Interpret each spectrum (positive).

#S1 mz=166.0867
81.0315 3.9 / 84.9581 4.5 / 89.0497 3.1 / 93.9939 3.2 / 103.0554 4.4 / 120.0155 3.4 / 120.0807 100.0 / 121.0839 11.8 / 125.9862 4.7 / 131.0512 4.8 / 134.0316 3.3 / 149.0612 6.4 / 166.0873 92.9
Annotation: The ion is C9H12NO2+. Estimated probability 1.00. Retention 0.8 min.
Possible structures (probability): Cinnamic acid, O=C(O)C=Cc1ccccc1 as [M+NH4]+: 0.25; Phenylalanine, NC(Cc1ccccc1)C(=O)O as [M+H]+: 0.10; none of these: 0.65
Annotated peaks: 166.0873 = C9H12NO2+ (precursor); 149.0612 = C9H9O2+ (loss of NH3); 120.0807 = C8H10N+ (loss of CH2O2); 103.0554 = C8H7+ (loss of CH5NO2)

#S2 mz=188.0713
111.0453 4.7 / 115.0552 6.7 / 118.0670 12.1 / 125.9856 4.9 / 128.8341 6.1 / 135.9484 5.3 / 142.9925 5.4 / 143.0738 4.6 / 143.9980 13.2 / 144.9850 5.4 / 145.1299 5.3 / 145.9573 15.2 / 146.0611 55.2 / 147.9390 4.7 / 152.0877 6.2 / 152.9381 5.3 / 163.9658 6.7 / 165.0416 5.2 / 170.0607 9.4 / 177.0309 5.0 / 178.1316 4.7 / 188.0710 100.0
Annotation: The ion is C11H10NO2+. Estimated probability 0.92. Retention 1.6 min.
Annotated peaks: 188.0710 = C11H10NO2+ (precursor); 170.0607 = C11H8NO+ (loss of H2O); 146.0611 = C9H8NO+ (loss of C2H2O); 115.0552 = C9H7+ (loss of C2H3NO2); 111.0453 = C6H7O2+ (loss of C5H3N)

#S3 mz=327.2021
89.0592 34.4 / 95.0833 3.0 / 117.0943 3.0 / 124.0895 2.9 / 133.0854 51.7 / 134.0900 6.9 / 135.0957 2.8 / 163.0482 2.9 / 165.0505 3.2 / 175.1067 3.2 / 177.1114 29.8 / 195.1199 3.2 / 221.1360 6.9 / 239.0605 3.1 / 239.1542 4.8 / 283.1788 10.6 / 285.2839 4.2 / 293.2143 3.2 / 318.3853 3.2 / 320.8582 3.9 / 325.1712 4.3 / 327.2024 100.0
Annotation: C14H30O8, seen as [M+H]+; assigned to heptaethylene glycol, OCCOCCOCCOCCOCCOCCOCCO. Estimated probability 0.91. Retention 2.3 min.
Possible structures for C14H30O8 [M+H]+ (probability): heptaethylene glycol, OCCOCCOCCOCCOCCOCCOCCO: 0.91; none of these: 0.09
Annotated peaks: 327.2024 = C14H31O8+ (precursor); 221.1360 = C10H21O5+ (piece *CCOCCOCCOCCOCCO); 177.1114 = C8H17O4+ (piece *CCOCCOCCOCCO); 133.0854 = C6H13O3+ (piece *CCOCCOCCO); 89.0592 = C4H9O2+ (piece *CCOCCO)

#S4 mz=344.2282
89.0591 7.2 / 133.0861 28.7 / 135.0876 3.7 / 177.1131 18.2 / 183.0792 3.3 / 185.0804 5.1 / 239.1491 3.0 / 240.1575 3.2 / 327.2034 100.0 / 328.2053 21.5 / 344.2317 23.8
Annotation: C14H30O8, seen as [M+NH4]+; assigned to heptaethylene glycol, OCCOCCOCCOCCOCCOCCOCCO. Estimated probability 0.93. Retention 2.4 min.
Possible structures for C14H30O8 [M+NH4]+ (probability): heptaethylene glycol, OCCOCCOCCOCCOCCOCCOCCO: 0.93; none of these: 0.07
Annotated peaks: 327.2034 = C14H31O8+ (loss of NH3); 185.0804 = C9H13O4+ (loss of C5H21NO4); 177.1131 = C8H17O4+ (piece *CCOCCOCCOCCO); 133.0861 = C6H13O3+ (piece *CCOCCOCCO); 89.0591 = C4H9O2+ (piece *CCOCCO)

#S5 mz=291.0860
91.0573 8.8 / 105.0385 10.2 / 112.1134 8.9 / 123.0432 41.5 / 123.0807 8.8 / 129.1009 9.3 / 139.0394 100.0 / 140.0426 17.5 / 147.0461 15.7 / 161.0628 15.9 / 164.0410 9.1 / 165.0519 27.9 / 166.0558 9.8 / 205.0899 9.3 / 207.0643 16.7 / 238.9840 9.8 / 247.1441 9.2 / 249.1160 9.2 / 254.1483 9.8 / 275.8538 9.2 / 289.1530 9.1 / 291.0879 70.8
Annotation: The ion is C15H15O6+. Class: Flavonoids. Estimated probability 1.00. Retention 2.5 min.
Possible structures for C15H14O6 [M+H]+ (probability): epicatechin, Oc1cc(O)c2c(c1)OC(c1ccc(O)c(O)c1)C(O)C2: 0.25; 2-(2,3-dihydroxyphenyl)-3,4-dihydro-2H-chromene-3,5,7-triol, Oc1cc(O)c2c(c1)OC(c1cccc(O)c1O)C(O)C2: 0.06; 2-(4-hydroxyphenyl)-2,4-dihydrochromene-3,3,5,7-tetrol, Oc1ccc(C2Oc3cc(O)cc(O)c3CC2(O)O)cc1: 0.04; none of these: 0.65
Annotated peaks: 291.0879 = C15H15O6+ (precursor); 207.0643 = C11H11O4+ (loss of C4H4O2); 139.0394 = C7H7O3+ (loss of C8H8O3); 123.0807 = C8H11O+ (loss of C7H4O5); 123.0432 = C7H7O2+ (loss of C8H8O4)

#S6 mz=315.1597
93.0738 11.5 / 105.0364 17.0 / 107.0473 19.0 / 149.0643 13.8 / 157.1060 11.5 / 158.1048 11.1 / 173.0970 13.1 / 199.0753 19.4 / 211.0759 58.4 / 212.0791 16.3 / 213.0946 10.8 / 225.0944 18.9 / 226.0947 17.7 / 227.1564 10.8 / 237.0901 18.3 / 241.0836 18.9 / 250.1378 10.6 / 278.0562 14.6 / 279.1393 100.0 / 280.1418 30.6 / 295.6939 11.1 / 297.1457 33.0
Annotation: The ion is C19H23O4+. Estimated probability 0.98. Retention 3.5 min.
Annotated peaks: 297.1457 = C19H21O3+ (loss of H2O); 279.1393 = C19H19O2+ (loss of 2 H2O); 241.0836 = C15H13O3+ (loss of C4H10O); 237.0901 = C16H13O2+ (loss of C3H10O2); 211.0759 = C14H11O2+ (loss of C5H12O2); 199.0753 = C13H11O2+ (loss of C6H12O2); 173.0970 = C12H13O+ (loss of C7H10O3); 107.0473 = C7H7O+

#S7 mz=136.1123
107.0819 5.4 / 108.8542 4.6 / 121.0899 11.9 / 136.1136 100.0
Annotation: The ion is C9H14N+. Estimated probability 0.99. Retention 6.7 min.

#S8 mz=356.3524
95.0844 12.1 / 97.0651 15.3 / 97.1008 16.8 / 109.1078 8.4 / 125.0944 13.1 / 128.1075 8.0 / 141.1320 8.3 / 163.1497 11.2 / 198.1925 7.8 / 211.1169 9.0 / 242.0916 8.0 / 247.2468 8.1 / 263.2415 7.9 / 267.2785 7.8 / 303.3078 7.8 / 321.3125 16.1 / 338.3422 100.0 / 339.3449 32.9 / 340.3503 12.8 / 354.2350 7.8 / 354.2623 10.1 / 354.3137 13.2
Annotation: The ion is C22H46NO2+. Estimated probability 0.98. Retention 7.3 min.
Annotated peaks: 338.3422 = C22H44NO+ (loss of H2O); 321.3125 = C22H41O+ (loss of H2O + NH3); 303.3078 = C22H39+ (loss of 2 H2O + NH3); 163.1497 = C12H19+ (loss of C10H27NO2); 128.1075 = C7H14NO+; 125.0944 = C8H13O+; 97.1008 = C7H13+; 97.0651 = C6H9O+; 95.0844 = C7H11+

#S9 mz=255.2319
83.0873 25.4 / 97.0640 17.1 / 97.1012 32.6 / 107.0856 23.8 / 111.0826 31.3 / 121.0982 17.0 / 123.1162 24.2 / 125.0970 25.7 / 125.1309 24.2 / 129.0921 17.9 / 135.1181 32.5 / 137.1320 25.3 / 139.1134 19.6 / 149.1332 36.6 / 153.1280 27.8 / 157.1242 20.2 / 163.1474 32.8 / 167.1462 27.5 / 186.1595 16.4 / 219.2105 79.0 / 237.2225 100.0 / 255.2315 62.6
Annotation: The ion is C16H31O2+. Estimated probability 1.00. Retention 7.3 min.
Annotated peaks: 255.2315 = C16H31O2+ (precursor); 237.2225 = C16H29O+ (loss of H2O); 219.2105 = C16H27+ (loss of 2 H2O); 153.1280 = C10H17O+ (loss of C6H14O); 139.1134 = C9H15O+ (loss of C7H16O); 137.1320 = C10H17+ (loss of C6H14O2); 135.1181 = C10H15+ (loss of C6H16O2); 129.0921 = C7H13O2+ (loss of C9H18); 125.1309 = C9H17+ (loss of C7H14O2); 125.0970 = C8H13O+ (loss of C8H18O); 123.1162 = C9H15+ (loss of C7H16O2); 107.0856 = C8H11+ (loss of C8H20O2); 97.1012 = C7H13+ (loss of C9H18O2); 97.0640 = C6H9O+ (loss of C10H22O); 83.0873 = C6H11+ (loss of C10H20O2)

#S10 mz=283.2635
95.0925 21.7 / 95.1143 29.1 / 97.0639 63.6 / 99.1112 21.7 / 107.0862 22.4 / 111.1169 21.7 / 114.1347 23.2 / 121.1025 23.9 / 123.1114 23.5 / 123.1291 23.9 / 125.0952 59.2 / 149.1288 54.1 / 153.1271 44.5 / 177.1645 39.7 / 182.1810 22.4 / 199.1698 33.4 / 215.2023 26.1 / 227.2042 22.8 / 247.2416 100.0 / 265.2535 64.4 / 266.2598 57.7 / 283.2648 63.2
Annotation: The ion is C18H35O2+. Estimated probability 0.99. Retention 8.0 min.
Annotated peaks: 283.2648 = C18H35O2+ (precursor); 265.2535 = C18H33O+ (loss of H2O); 247.2416 = C18H31+ (loss of 2 H2O); 215.2023 = C13H27O2+ (loss of C5H8); 199.1698 = C12H23O2+ (loss of C6H12); 153.1271 = C10H17O+ (loss of C8H18O); 125.0952 = C8H13O+ (loss of C10H22O); 121.1025 = C9H13+ (loss of C9H22O2); 111.1169 = C8H15+ (loss of C10H20O2); 107.0862 = C8H11+ (loss of C10H24O2); 97.0639 = C6H9O+ (loss of C12H26O)

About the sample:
Species: Homo sapiens
Acquired on: maXis
Method: maXis Impact, ESI positive
Time: 4 months after first collection (Time2)
Material: hand skin swab
Extract: ethanol-water (1:1)
Dataset: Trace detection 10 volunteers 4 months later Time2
